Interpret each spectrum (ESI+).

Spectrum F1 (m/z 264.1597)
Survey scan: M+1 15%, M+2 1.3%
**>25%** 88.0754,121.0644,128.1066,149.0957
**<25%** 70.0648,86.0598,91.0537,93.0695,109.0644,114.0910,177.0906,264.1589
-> Likely formula C15H21NO3 ([M+H]+, ion C15H22NO3+). (p = 0.99). Retention time: 461 s. Energy setting: 35.
Chance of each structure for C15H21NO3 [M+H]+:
  1-(4-methoxyphenyl)-2-methyl-2-morpholin-4-ylpropan-1-one, COc1ccc(C(=O)C(C)(C)N2CCOCC2)cc1 (0.49)
  1-(3-methoxyphenyl)-2-methyl-2-morpholin-4-ylpropan-1-one, COc1cccc(C(=O)C(C)(C)N2CCOCC2)c1 (0.26)
  not listed (0.25)
Peak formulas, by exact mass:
  m/z 70.0648 C4H8N+ (loss of C11H14O3)
  m/z 88.0754 C4H10NO+ (loss of C11H12O2)
  m/z 109.0644 C7H9O+ (loss of C8H13NO2)
  m/z 121.0644 C8H9O+ (loss of C7H13NO2)
  m/z 128.1066 C7H14NO+ (loss of C8H8O2)
  m/z 149.0957 C10H13O+ (loss of C5H9NO2)
  m/z 264.1589 C15H22NO3+ (precursor)

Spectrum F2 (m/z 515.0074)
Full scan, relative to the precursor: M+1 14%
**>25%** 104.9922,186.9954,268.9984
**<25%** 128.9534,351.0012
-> No annotation. Retention time: 463 s. Energy setting: 35.

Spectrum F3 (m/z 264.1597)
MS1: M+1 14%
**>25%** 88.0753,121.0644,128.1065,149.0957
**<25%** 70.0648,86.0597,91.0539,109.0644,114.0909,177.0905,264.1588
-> Likely formula C15H21NO3 ([M+H]+, ion C15H22NO3+). Class: Organooxygen compounds. (p = 0.99). Retention time: 457 s. Energy setting: 35.
Chance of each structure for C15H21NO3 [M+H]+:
  1-(4-methoxyphenyl)-2-methyl-2-morpholin-4-ylpropan-1-one, COc1ccc(C(=O)C(C)(C)N2CCOCC2)cc1 (0.49)
  1-(3-methoxyphenyl)-2-methyl-2-morpholin-4-ylpropan-1-one, COc1cccc(C(=O)C(C)(C)N2CCOCC2)c1 (0.26)
  not listed (0.25)
Peak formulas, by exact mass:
  m/z 70.0648 C4H8N+ (loss of C11H14O3)
  m/z 88.0753 C4H10NO+ (loss of C11H12O2)
  m/z 109.0644 C7H9O+ (loss of C8H13NO2)
  m/z 121.0644 C8H9O+ (loss of C7H13NO2)
  m/z 128.1065 C7H14NO+ (loss of C8H8O2)
  m/z 149.0957 C10H13O+ (loss of C5H9NO2)
  m/z 264.1588 C15H22NO3+ (precursor)

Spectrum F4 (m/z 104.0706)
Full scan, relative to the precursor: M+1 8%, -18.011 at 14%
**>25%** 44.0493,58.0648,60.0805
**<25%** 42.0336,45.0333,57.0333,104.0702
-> Likely formula C4H9NO2 ([M+H]+, ion C4H10NO2+). (p = 0.98). Retention time: 464 s. Energy setting: 35.
Chance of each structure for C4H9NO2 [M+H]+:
  3-aminoisobutanoic acid, CC(CN)C(=O)O (0.11)
  Methyl L-alaninate, COC(=O)C(C)N (0.10)
  N-Methyl-alanine, CNC(C)C(=O)O (0.03)
  not listed (0.76)
Peak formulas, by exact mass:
  m/z 42.0336 C2H4N+ (loss of C2H6O2)
  m/z 44.0493 C2H6N+ (loss of C2H4O2)
  m/z 45.0333 C2H5O+ (loss of C2H5NO)
  m/z 57.0333 C3H5O+ (loss of CH5NO)
  m/z 58.0648 C3H8N+ (loss of CH2O2)
  m/z 60.0805 C3H10N+ (loss of CO2)
  m/z 104.0702 C4H10NO2+ (precursor)

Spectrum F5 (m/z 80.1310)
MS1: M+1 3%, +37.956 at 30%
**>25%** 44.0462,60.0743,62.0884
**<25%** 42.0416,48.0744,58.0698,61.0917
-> Unassigned. Retention time: 463 s. Energy setting: 35.

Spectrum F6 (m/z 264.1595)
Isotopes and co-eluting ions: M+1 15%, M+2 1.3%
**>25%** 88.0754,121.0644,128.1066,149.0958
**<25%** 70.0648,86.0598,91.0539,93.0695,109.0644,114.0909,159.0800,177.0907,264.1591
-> The ion is C15H22NO3+. (p = 1.00). Retention time: 467 s. Energy setting: 35.
Peak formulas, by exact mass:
  m/z 70.0648 C4H8N+ (loss of C11H14O3)
  m/z 88.0754 C4H10NO+ (loss of C11H12O2)
  m/z 109.0644 C7H9O+ (loss of C8H13NO2)
  m/z 121.0644 C8H9O+ (loss of C7H13NO2)
  m/z 128.1066 C7H14NO+ (loss of C8H8O2)
  m/z 149.0958 C10H13O+ (loss of C5H9NO2)
  m/z 264.1591 C15H22NO3+ (precursor)

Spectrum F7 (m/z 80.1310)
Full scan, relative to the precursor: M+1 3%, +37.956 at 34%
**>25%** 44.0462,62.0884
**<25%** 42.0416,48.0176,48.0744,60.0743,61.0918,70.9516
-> Unassigned. Retention time: 458 s. Energy setting: 35.

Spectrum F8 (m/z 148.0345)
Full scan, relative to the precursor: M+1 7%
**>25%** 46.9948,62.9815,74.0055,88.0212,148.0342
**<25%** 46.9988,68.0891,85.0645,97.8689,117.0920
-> Not annotated. Retention time: 457 s. Energy setting: 35.

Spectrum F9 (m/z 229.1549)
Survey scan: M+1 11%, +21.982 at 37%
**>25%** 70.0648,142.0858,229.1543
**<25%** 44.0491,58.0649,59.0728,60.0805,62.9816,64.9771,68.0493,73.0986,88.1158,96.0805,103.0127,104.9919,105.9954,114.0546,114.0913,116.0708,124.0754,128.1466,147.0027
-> The ion is C11H21N2O3+. (p = 1.00). Retention time: 468 s. Energy setting: 35.
Chance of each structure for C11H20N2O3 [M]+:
  Tmap, CC(C(=O)N1CCCC1C(=O)[O-])[N+](C)(C)C (0.30)
  not listed (0.70)
Peak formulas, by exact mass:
  m/z 58.0649 C3H8N+ (loss of C8H13NO3)
  m/z 60.0805 C3H10N+ (loss of C8H11NO3)
  m/z 70.0648 C4H8N+ (loss of C7H13NO3)
  m/z 96.0805 C6H10N+ (loss of C5H11NO3)
  m/z 103.0127 C2H3N2O3+ (loss of C9H18)
  m/z 114.0546 C5H8NO2+ (loss of C6H13NO)
  m/z 124.0754 C7H10NO+ (loss of C4H11NO2)
  m/z 142.0858 C7H12NO2+ (loss of C4H9NO)
  m/z 229.1543 C11H21N2O3+ (precursor)

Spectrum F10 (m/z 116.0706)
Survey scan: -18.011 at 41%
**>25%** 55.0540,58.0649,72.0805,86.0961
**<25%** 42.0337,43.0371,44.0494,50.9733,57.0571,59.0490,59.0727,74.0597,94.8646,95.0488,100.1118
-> The ion is C5H10NO2+. (p = 0.99). Retention time: 462 s. Energy setting: 35.
Peak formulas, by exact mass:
  m/z 55.0540 C4H7+ (loss of CH3NO2)
  m/z 58.0649 C3H8N+ (loss of C2H2O2)
  m/z 72.0805 C4H10N+ (loss of CO2)

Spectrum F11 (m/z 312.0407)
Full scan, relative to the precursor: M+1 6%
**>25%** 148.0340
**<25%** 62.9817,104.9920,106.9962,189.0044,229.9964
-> Not annotated. Retention time: 457 s. Energy setting: 35.

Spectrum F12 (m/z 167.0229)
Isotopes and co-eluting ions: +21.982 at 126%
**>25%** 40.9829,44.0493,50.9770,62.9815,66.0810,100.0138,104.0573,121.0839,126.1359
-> Unknown. Retention time: 464 s. Energy setting: 35.

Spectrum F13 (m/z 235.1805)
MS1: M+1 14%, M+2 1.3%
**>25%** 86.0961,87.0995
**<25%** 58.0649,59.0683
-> Likely formula C14H22N2O ([M+H]+, ion C14H23N2O+). (p = 0.99). Retention time: 461 s. Energy setting: 35.
Peak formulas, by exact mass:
  m/z 58.0649 C3H8N+ (loss of C11H15NO)
  m/z 86.0961 C5H12N+ (loss of C9H11NO)

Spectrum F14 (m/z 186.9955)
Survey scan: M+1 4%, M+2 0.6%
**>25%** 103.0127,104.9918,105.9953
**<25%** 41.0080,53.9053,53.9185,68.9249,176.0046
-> Not annotated. Retention time: 465 s. Energy setting: 35.

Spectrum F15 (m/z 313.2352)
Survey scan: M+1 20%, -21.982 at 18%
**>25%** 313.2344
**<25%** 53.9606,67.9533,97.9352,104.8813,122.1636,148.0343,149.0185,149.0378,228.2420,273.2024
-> Not annotated. Retention time: 460 s. Energy setting: 35.

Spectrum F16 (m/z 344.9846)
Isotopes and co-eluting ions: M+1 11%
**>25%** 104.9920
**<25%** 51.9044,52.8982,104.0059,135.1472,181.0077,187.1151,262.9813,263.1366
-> Unknown. Retention time: 468 s. Energy setting: 35.

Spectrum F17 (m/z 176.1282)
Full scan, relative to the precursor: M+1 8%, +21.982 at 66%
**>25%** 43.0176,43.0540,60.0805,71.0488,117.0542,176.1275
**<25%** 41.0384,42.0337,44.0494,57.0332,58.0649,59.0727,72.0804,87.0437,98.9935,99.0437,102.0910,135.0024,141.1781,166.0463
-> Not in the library, but it fragments like Carnitine (C[N+](C)(C)CC(O)CC(=O)[O-]) offset by +14.0157 = +CH2. Likely C8H17NO3, observed as [M+H]+. Suggests one more CH2 (methylated form or homolog). The formula is firmer than the structure. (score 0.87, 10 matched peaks). Retention time: 459 s. Energy setting: 35.
Peak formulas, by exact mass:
  m/z 41.0384 C3H5+ (loss of C5H13NO3)
  m/z 43.0176 C2H3O+ (loss of C6H15NO2)
  m/z 43.0540 C3H7+ (loss of C5H11NO3)
  m/z 57.0332 C3H5O+ (loss of C5H13NO2)
  m/z 58.0649 C3H8N+ (loss of C5H10O3)
  m/z 60.0805 C3H10N+ (loss of C5H8O3)
  m/z 71.0488 C4H7O+ (loss of C4H11NO2)
  m/z 72.0804 C4H10N+ (loss of C4H8O3)
  m/z 99.0437 C5H7O2+ (loss of C3H11NO)
  m/z 102.0910 C5H12NO+ (loss of C3H6O2)
  m/z 117.0542 C5H9O3+ (loss of C3H9N)
  m/z 176.1275 C8H18NO3+ (precursor)

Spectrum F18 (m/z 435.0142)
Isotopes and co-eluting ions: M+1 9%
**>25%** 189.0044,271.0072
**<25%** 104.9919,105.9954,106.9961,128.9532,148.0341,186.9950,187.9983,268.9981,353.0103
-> Not annotated. Retention time: 457 s. Energy setting: 35.

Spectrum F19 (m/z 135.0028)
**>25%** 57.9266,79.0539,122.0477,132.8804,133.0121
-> No annotation. Retention time: 465 s. Energy setting: 35.

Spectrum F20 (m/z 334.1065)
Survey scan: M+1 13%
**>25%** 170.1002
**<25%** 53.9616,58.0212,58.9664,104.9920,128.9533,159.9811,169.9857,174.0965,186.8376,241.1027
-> Unknown. Retention time: 463 s. Energy setting: 35.

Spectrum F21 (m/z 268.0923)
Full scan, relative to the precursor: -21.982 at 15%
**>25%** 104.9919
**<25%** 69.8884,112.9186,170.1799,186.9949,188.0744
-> No confident match or formula. Retention time: 458 s. Energy setting: 35.

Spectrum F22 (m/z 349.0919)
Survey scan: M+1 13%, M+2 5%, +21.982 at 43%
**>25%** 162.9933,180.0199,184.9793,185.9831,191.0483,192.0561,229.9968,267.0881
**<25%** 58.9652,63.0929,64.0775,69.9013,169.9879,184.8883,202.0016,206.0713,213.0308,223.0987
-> Not annotated. Retention time: 458 s. Energy setting: 35.

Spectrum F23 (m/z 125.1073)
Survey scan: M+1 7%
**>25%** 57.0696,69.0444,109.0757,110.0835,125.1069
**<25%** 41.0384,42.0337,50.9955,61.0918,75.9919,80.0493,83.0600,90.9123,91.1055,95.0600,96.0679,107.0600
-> The ion is C7H13N2+. (p = 1.00). Retention time: 466 s. Energy setting: 35.
Peak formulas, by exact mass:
  m/z 41.0384 C3H5+ (loss of C4H8N2)
  m/z 42.0337 C2H4N+ (loss of C5H9N)
  m/z 57.0696 C4H9+ (loss of C3H4N2)
  m/z 69.0444 C3H5N2+ (loss of C4H8)
  m/z 80.0493 C5H6N+ (loss of C2H7N)
  m/z 83.0600 C4H7N2+ (loss of C3H6)
  m/z 95.0600 C5H7N2+ (loss of C2H6)
  m/z 109.0757 C6H9N2+ (loss of CH4)
  m/z 125.1069 C7H13N2+ (precursor)

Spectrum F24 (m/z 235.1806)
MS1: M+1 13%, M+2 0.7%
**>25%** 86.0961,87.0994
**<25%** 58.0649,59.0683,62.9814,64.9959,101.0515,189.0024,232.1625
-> Likely formula C14H22N2O ([M+H]+, ion C14H23N2O+). (p = 0.99). Retention time: 466 s. Energy setting: 35.
Peak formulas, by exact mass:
  m/z 58.0649 C3H8N+ (loss of C11H15NO)
  m/z 86.0961 C5H12N+ (loss of C9H11NO)

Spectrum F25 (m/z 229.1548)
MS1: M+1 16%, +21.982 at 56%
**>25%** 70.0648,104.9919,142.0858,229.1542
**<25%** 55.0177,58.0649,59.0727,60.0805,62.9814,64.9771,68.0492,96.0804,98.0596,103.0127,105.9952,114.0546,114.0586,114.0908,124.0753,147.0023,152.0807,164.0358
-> The ion is C11H21N2O3+. (p = 0.99). Retention time: 463 s. Energy setting: 35.
Chance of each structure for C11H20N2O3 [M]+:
  Tmap, CC(C(=O)N1CCCC1C(=O)[O-])[N+](C)(C)C (0.30)
  not listed (0.70)
Peak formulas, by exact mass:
  m/z 58.0649 C3H8N+ (loss of C8H13NO3)
  m/z 60.0805 C3H10N+ (loss of C8H11NO3)
  m/z 68.0492 C4H6N+ (loss of C7H15NO3)
  m/z 70.0648 C4H8N+ (loss of C7H13NO3)
  m/z 96.0804 C6H10N+ (loss of C5H11NO3)
  m/z 103.0127 C2H3N2O3+ (loss of C9H18)
  m/z 114.0546 C5H8NO2+ (loss of C6H13NO)
  m/z 114.0908 C6H12NO+ (loss of C5H9NO2)
  m/z 124.0753 C7H10NO+ (loss of C4H11NO2)
  m/z 142.0858 C7H12NO2+ (loss of C4H9NO)
  m/z 229.1542 C11H21N2O3+ (precursor)

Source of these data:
Species: Homo sapiens
Mass spectrometer: Thermo Orbitrap Fusion Lumos Tribrid
Run details: method: HILIC positive; material: bone marrow serum; clinical group: leukemia, short-term responder to CD19 CAR T therapy; time: day 28 after CAR T infusion; treatment: CD19 CAR T cell therapy; outcome: Short term responders
Data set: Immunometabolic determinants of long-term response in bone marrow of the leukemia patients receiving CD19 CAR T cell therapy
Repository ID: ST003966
